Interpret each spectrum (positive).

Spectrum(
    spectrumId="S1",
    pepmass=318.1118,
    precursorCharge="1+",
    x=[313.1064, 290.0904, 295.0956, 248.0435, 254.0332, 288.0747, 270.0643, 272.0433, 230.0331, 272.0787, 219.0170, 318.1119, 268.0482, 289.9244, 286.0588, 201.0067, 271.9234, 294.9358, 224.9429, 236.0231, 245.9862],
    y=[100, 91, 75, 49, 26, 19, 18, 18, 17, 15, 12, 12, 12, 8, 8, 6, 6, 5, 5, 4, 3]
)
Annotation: No confident match or formula. Elutes at 1186 s. CE 35.

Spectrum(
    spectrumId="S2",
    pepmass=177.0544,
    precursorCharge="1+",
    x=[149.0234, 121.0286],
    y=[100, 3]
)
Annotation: Composition C10H9O3+; not identified further. Elutes at 1228 s. CE 35.
Peaks: 149.0234: C8H5O3+ (loss of C2H4)
Chance of each structure: spiro[1,3-benzodioxine-2,1'-cyclopropane]-4-one, O=C1OC2(CC2)Oc2ccccc21 as [M+H]+ 8%; 2,3-dihydrofuro[2,3-h][1,4]benzodioxine, c1cc2c3c(ccc2o1)OCCO3 as [M+H]+ 6%; 4-(1,3-dioxol-2-yl)benzaldehyde, O=Cc1ccc(C2OC=CO2)cc1 as [M+H]+ 4%; 4-oxo-2,3-dihydrochromene-7-carbaldehyde, O=Cc1ccc2c(c1)OCCC2=O as [M+H]+ 4%; Monoethyl phthalate, CCOC(=O)c1ccccc1C(=O)O as [M+H-H2O]+ 3%; something else 75%

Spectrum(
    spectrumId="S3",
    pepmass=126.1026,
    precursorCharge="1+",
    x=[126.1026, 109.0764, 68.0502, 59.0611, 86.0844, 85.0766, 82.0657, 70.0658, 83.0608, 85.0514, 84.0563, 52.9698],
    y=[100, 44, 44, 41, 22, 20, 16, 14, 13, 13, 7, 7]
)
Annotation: Composition C6H12N3+; not identified further. Elutes at 1493 s. CE 35.
Peaks: 59.0611: C2H7N2+ (loss of C4H5N); 68.0502: C4H6N+ (loss of C2H6N2); 70.0658: C4H8N+ (loss of C2H4N2); 82.0657: C5H8N+ (loss of CH4N2); 83.0608: C4H7N2+ (loss of C2H5N); 84.0563: C3H6N3+ (loss of C3H6); 85.0766: C4H9N2+ (loss of C2H3N); 109.0764: C6H9N2+ (loss of NH3); 126.1026: C6H12N3+ precursor

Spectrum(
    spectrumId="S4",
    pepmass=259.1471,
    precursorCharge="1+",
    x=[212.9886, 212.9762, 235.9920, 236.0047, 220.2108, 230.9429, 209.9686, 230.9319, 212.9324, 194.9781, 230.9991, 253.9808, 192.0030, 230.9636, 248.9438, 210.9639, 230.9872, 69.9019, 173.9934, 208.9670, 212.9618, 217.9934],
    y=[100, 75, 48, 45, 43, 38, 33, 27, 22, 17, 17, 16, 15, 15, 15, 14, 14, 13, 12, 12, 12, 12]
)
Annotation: No confident match or formula. Elutes at 1372 s. CE 35.

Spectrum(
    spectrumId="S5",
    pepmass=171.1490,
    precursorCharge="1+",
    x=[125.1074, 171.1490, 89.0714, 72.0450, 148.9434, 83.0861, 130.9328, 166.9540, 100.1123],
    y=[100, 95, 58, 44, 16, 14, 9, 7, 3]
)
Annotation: C9H19N2O+; most likely C9H18N2O as [M+H]+. No structure assigned. Elutes at 1283 s. CE 35.
Peaks: 72.0450: C3H6NO+ (loss of C6H13N); 83.0861: C6H11+ (loss of C3H8N2O); 89.0714: C3H9N2O+ (loss of C6H10); 125.1074: C7H13N2+ (loss of C2H6O); 171.1490: C9H19N2O+ precursor

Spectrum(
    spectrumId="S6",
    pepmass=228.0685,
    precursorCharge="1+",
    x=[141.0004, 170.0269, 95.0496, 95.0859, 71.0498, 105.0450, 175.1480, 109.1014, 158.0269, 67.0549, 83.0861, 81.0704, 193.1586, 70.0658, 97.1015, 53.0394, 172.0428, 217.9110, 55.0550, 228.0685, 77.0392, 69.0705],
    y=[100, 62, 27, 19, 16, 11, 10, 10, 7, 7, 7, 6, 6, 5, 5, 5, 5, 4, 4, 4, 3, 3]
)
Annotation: C10H14NO3S+; most likely C10H13NO3S as [M+H]+. No structure assigned. Likely class: Benzene and substituted derivatives. Elutes at 1351 s. CE 35.
Peaks: 53.0394: C4H5+ (loss of C6H9NO3S); 67.0549: C5H7+ (loss of C5H7NO3S); 70.0658: C4H8N+ (loss of C6H6O3S); 71.0498: C4H7O+ (loss of C6H7NO2S); 81.0704: C6H9+ (loss of C4H5NO3S); 83.0861: C6H11+ (loss of C4H3NO3S); 95.0496: C6H7O+ (loss of C4H7NO2S); 95.0859: C7H11+ (loss of C3H3NO3S); 97.1015: C7H13+ (loss of C3HNO3S); 109.1014: C8H13+ (loss of C2HNO3S); 141.0004: C6H5O2S+ (loss of C4H9NO); 158.0269: C6H8NO2S+ (loss of C4H6O); 170.0269: C7H8NO2S+ (loss of C3H6O); 172.0428: C7H10NO2S+ (loss of C3H4O); 228.0685: C10H14NO3S+ precursor
Chance of each structure for C10H13NO3S [M+H]+: N-(3-oxobutyl)benzenesulfonamide, CC(=O)CCNS(=O)(=O)c1ccccc1 16%; something else 84%

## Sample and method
Instrument: Q Exactive
Setting: Puget Sound seawater, 8 m depth, summer
Dose: 90 nM
Treatment: 13C7,15N-labelled homarine
Method: HILIC positive mode DDA
Material: marine particulate matter on filter
Latitude and longitude as deposited: 48.15 N, 123.01 W
Time: 96 hours
Title: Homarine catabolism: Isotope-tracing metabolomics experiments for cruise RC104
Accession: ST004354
